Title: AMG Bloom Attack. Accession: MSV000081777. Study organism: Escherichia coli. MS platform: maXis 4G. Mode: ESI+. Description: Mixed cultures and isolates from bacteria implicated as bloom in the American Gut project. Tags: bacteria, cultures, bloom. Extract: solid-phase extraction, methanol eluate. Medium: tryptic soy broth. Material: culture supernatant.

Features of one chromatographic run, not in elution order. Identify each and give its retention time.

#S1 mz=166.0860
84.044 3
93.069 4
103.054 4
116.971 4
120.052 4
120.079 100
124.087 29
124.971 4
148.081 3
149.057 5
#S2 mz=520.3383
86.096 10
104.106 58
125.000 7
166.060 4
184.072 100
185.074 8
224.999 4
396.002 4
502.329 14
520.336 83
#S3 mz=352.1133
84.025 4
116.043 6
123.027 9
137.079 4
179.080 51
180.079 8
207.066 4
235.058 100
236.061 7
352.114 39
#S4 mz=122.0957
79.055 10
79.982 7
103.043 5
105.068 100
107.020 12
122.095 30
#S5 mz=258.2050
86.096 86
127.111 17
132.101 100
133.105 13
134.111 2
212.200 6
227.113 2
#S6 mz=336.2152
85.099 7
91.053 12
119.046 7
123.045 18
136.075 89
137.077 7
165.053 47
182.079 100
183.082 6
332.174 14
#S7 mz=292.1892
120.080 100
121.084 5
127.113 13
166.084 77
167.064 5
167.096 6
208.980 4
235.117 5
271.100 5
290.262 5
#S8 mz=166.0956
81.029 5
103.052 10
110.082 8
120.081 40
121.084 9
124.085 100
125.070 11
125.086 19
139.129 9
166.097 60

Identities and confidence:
S1 (166.0860): Composition C9H12NO2+; not identified further. Likely class: Carboxylic acids and derivatives. It comes off at 7.4 min.
Peaks: m/z 149.057 C9H9O2+ (loss of NH3); m/z 120.079 C8H10N+ (loss of CH2O2)
S2 (520.3383): Level 3: LPC 18:2 | C26H50NO7P | [M+H]+. It comes off at 4.6 min.
Peaks: m/z 520.336 C26H51NO7P+ precursor; m/z 502.329 C26H49NO6P+ (loss of H2O); m/z 184.072 C5H15NO4P+; m/z 166.060 C5H13NO3P+; m/z 125.000 C2H6O4P+; m/z 104.106 C5H14NO+; m/z 86.096 C5H12N+
S3 (352.1133): Formula only (level 4): C16H18FN3O3S, [M+H]+. It comes off at 3.2 min.
Peaks: m/z 352.114 C16H19FN3O3S+ precursor; m/z 235.058 C13H12FOS+ (loss of C3H7N3O2); m/z 137.079 C6H14FS+; m/z 116.043 C3H6N3O2+
S4 (122.0957): Composition C8H12N+; not identified further. It comes off at 3.8 min.
Peaks: m/z 122.095 C8H12N+ precursor; m/z 105.068 C8H9+ (loss of NH3); m/z 79.055 C6H7+ (loss of C2H5N)
S5 (258.2050): Likely formula C14H27NO3 ([M+H]+, ion C14H28NO3+). Likely class: Carboxylic acids and derivatives. It comes off at 3.8 min.
Peaks: m/z 212.200 C13H26NO+ (loss of CH2O2); m/z 132.101 C6H14NO2+ (loss of C8H14O); m/z 127.111 C8H15O+ (loss of C6H13NO2); m/z 86.096 C5H12N+ (loss of C9H16O3)
Chance of each structure for C14H27NO3 [M+H]+: 14% Leu-C8:0, CCCCCCCC(=O)NC(CC(C)C)C(=O)O; 6% 3-methyl-2-(octanoylamino)pentanoic acid, CCCCCCCC(=O)NC(C(=O)O)C(C)CC (in silico); 80% not listed
S6 (336.2152): Tentative: C10:0 N-Acyl Tyrosine (C19H29NO4, [M+H]+), CCCCCCCCCC(=O)NC(Cc1ccc(O)cc1)C(=O)O, or a close isomer. Compound class: Organic acids and derivatives / Carboxylic acids and derivatives. It comes off at 3.8 min.
Peaks: m/z 182.079 C9H12NO3+ (loss of C10H18O); m/z 165.053 C9H9O3+ (loss of C10H21NO); m/z 136.075 C8H10NO+; m/z 91.053 C7H7+; m/z 85.099 C6H13+
S7 (292.1892): Formula C17H25NO3, ion [M+H]+. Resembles Phe-C8:0 (CCCCCCCC(=O)NC(Cc1ccccc1)C(=O)O) but not peak for peak; possibly an isomer. It comes off at 3.9 min.
Peaks: m/z 166.084 C9H12NO2+ (loss of C8H14O); m/z 120.080 C8H10N+ (loss of C9H16O3)
S8 (166.0956): Likely formula C8H11N3O ([M+H]+, ion C8H12N3O+). Likely class: Organonitrogen compounds. It comes off at 8.6 min.
Peaks: m/z 166.097 C8H12N3O+ precursor; m/z 125.070 C6H9N2O+ (loss of C2H3N); m/z 124.085 C6H10N3+ (loss of C2H2O)
Chance of each structure for C8H11N3O [M+H]+: 5% N-(4,6-dimethylpyrimidin-2-yl)acetamide, CC(=O)Nc1nc(C)cc(C)n1; 5% N-(2,5-dimethylpyrimidin-4-yl)acetamide, CC(=O)Nc1nc(C)ncc1C (in silico); 90% not listed
